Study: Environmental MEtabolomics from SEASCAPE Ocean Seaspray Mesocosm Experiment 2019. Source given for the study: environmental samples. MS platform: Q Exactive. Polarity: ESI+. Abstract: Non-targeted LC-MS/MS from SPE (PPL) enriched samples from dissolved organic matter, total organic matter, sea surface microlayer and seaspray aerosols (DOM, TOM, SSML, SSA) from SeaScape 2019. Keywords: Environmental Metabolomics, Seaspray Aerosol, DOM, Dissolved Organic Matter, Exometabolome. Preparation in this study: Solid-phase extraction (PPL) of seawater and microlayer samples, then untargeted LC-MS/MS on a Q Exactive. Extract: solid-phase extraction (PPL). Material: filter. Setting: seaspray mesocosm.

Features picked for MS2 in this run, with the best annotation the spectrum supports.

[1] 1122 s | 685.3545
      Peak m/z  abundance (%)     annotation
      685.3540             55 C36H54NaO11+ precursor
      642.3682             21
      641.3646            100 C35H54NaO9+ loss of CO2
      623.3561              4
      393.1503              4  C18H26NaO8+
      373.1978              8  C20H30NaO5+
      365.1580              5    C19H25O7+
      349.1612              6  C17H26NaO6+
      344.1907             10
      343.1875             55  C19H28NaO4+
      321.1696              4
-> C36H54NaO11+; most likely C36H54O11 as [M+Na]+. No structure assigned. Estimated probability 0.95.

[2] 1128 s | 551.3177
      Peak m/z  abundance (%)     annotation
      551.3176            100 C28H48NaO9+ precursor
      518.3411              1
      494.3152              1
      493.3127             10 C26H46NaO7+ loss of C2H2O2
      315.1745              1
      301.1246              1  C12H22NaO7+
      214.1026              1
      185.0405              1
-> C28H48NaO9+; most likely C28H48O9 as [M+Na]+. No structure assigned. Another ion of the same compound would help confirm this. Estimated probability 0.93.

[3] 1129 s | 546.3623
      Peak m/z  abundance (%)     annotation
      285.1690              3
      277.2154             31    C18H29O2+
      245.1888              3
      233.1893             42     C16H25O+
      209.1169              6    C12H17O3+
      179.1056              8    C11H15O2+
      175.0958             11     C8H15O4+
      165.0905             22    C10H13O2+
      149.0962              4     C10H13O+
      147.0803             15     C10H11O+
      147.0646              9     C6H11O4+
      135.0800             17      C9H11O+
      133.0855             11     C6H13O3+
      131.0698             25     C6H11O3+
      121.0644             32       C8H9O+
      103.0745              4
      103.0385            100      C4H7O3+
       89.0593             15      C4H9O2+
       87.0436             45      C4H7O2+
       57.0696              9        C4H9+
-> C28H52NO9+; most likely C28H48O9 as [M+NH4]+. No structure assigned. Likely class: Benzene and substituted derivatives. Estimated probability 0.98.
Possible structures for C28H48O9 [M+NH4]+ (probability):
- CC(C)(C)CC(C)(C)c1ccc(OCCOCCOCCOCCOCCOCCOCC(=O)O)cc1 (in silico) (22%)
- CCCCCCCCc1ccc(OCCOCCOCCOCCOCCOCCOCC(=O)O)cc1 (6%)
- none of these (72%)

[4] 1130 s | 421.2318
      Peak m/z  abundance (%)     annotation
      421.2325             37 C18H39NaO7P+ precursor
      322.1470             11
      321.1436             81 C12H27NaO6P+
      222.0583              3
      221.0548             46  C6H15NaO5P+
      203.0443             18  C6H13NaO4P+
      146.9817            100   C2H5NaO4P+
      141.0885              5   C6H14NaO2+
-> C18H39NaO7P+; most likely C18H39O7P as [M+Na]+. No structure assigned. Likely class: Organic phosphoric acids and derivatives. Estimated probability 1.00.
Possible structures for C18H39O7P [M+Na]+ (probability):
- Tri(butoxyethyl)phosphate, CCCCOCCOP(=O)(OCCOCCCC)OCCOCCCC (17%)
- none of these (83%)

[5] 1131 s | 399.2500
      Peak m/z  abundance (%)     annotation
      299.1612              4   C12H28O6P+
      243.0983              4    C8H20O6P+
      200.0761              6
      199.0726            100    C6H16O5P+
      143.0101             67     C2H8O5P+
      142.1225              4
      124.9995             27     C2H6O4P+
      116.9943              5
      102.0991              4
      101.0957             80      C6H13O+
       98.9838             63       H4O4P+
       84.0883              4
       83.0852             56       C6H11+
       59.0488              7       C3H7O+
       58.0729              4
       57.0696             75        C4H9+
       55.0539             26        C4H7+
-> Putatively Tri(butoxyethyl)phosphate (C18H39O7P, [M+H]+): C(COCCCC)OP(=O)(OCCOCCCC)OCCOCCCC Regioisomers cannot be ruled out by MS2. (Organic acids and derivatives > Organic phosphoric acids and derivatives)

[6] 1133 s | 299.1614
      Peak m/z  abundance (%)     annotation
      281.1894             10
      271.2068              4
      260.9661              5
      258.9501             16
      253.1940              9
      242.9563              5
      231.9259              5
      211.1472              5
      199.0724             89    C6H16O5P+
      197.1306              4
      147.0799              9
      143.0099             66     C2H8O5P+
      142.1215              6
      130.9995              6
      124.9995             24
      116.9941              5
      101.0957             98      C6H13O+
       98.9838             69       H4O4P+
       83.0851             68       C6H11+
       59.0489              7       C3H7O+
       57.0695            100        C4H9+
       55.0539             41        C4H7+
-> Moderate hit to Bis(2-butoxyethyl) hydrogen phosphate, CCCCOCCOP(=O)(O)OCCOCCCC; C12H27O6P as [M+H]+. The formula is firmer than the structure.

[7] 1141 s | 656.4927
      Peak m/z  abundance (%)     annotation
      621.6247              5
      478.4519              5
      454.5141              5
      421.1834             20
      402.3615              5
      380.7489              5
      226.2069              5
      197.1591              7
      192.1328              5
      182.8186              5
      157.1223             71     C9H17O2+
      144.0514              5
      118.0362              5
      117.0903             22     C6H13O2+
      115.0751             79     C6H11O2+
       99.0799             31      C6H11O+
       97.0641             20       C6H9O+
       81.0697             25        C6H9+
       79.0536              5        C6H7+
       69.0693              8        C5H9+
       59.0488             43       C3H7O+
       57.0332            100       C3H5O+
-> C33H70NO11+; most likely C33H66O11 as [M+NH4]+. No structure assigned. Estimated probability 0.93.
Possible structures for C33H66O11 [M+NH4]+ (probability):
- C=CCOCC(C)OCC(C)OCC(C)OCC(C)OCC(C)OCC(C)OCC(C)OCC(C)OCC(C)OCC(C)O (in silico) (10%)
- C=CCOC(C)COC(C)COC(C)COC(C)COC(C)COC(C)COC(C)COC(C)COC(C)COC(C)CO (in silico) (8%)
- CCC(C)(C)C(=O)OCC(C)OCC(C)OCC(C)OCC(C)OCC(C)OCC(C)OCC(C)OCC(C)OCC(C)O (3%)
- C=CCOCCCOCCCOCCCOCCCOCCCOCCCOCCCOCCCOCCCOCC(C)O (3%)
- none of these (76%)

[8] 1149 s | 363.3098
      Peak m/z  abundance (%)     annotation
      305.1539              4
      195.1223             21     C8H19O5+
      177.1117              6
      173.0771              3
      171.0610              4
      151.0963             13     C6H15O4+
      133.0856             49
      129.0170              3
      107.0701             10     C4H11O3+
       97.1002              3       C7H13+
       89.0593            100
       85.1008             37       C6H13+
       71.0852             38       C5H11+
       57.0696             26        C4H9+
-> Formula C20H42O5, ion [M+H]+. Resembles 3,6,9,12-Tetraoxatetracosan-1-ol (CCCCCCCCCCCCOCCOCCOCCOCCO) but not peak for peak; possibly an isomer. Chain isomers are possible.

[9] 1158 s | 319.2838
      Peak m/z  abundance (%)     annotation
      301.2152              6
      269.2244              8
      245.1346              7
      231.1180             11
      217.1038             14
      203.0875             10
      189.0721              8
      177.0719              6
      175.0559              6
      151.0962             27     C6H15O4+
      149.0947              6
      133.0858             18
      111.1162              6
      109.1007              6
      107.0693             11     C4H11O3+
       97.1004              8       C7H13+
       89.0593            100
       85.1008             66       C6H13+
       83.0844              7
       71.0852             76       C5H11+
       69.0693              8
       57.0695             47        C4H9+
-> [M+H]+ of C18H38O4. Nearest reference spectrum Triethylene Glycol Monododecyl Ether, CCCCCCCCCCCCOCCOCCOCCO; the fit is partial, so an isomer is as likely. Chain, branch and double-bond positions are not determined.

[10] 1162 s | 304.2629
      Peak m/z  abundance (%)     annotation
      263.2195              8
      262.2162             56 C17H28NO+ loss of C3H6
      221.1727             11
      220.1694            100 C14H22NO+ loss of C6H12
      136.1119              5      C9H14N+
       94.0648              6       C6H8N+
-> C20H34NO+; most likely C20H33NO as [M+H]+. No structure assigned. Likely class: Benzene and substituted derivatives. Estimated probability 0.99.
Possible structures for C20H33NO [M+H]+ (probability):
- CCCCCCCC(=O)Nc1c(C(C)C)cccc1C(C)C (in silico) (16%)
- none of these (84%)

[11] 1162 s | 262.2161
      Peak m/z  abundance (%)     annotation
      262.2163             19 C17H28NO+ precursor
      220.1694            100 C14H22NO+ loss of C3H6
      136.1119              6      C9H14N+
       94.0648             18       C6H8N+
-> C17H28NO+; most likely C17H27NO as [M+H]+. No structure assigned. Estimated probability 1.00.
Possible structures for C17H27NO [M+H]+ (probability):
- N-(4-propan-2-ylphenyl)octanamide, CCCCCCCC(=O)Nc1ccc(C(C)C)cc1 (34%)
- N-(2-propan-2-ylphenyl)octanamide, CCCCCCCC(=O)Nc1ccccc1C(C)C (5%)
- none of these (61%)

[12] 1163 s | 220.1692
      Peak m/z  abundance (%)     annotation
      220.1692            100 C14H22NO+ precursor
       94.0648             60       C6H8N+
       57.0696              7        C4H9+
-> C14H22NO+; most likely C14H21NO as [M+H]+. No structure assigned. Estimated probability 0.94.
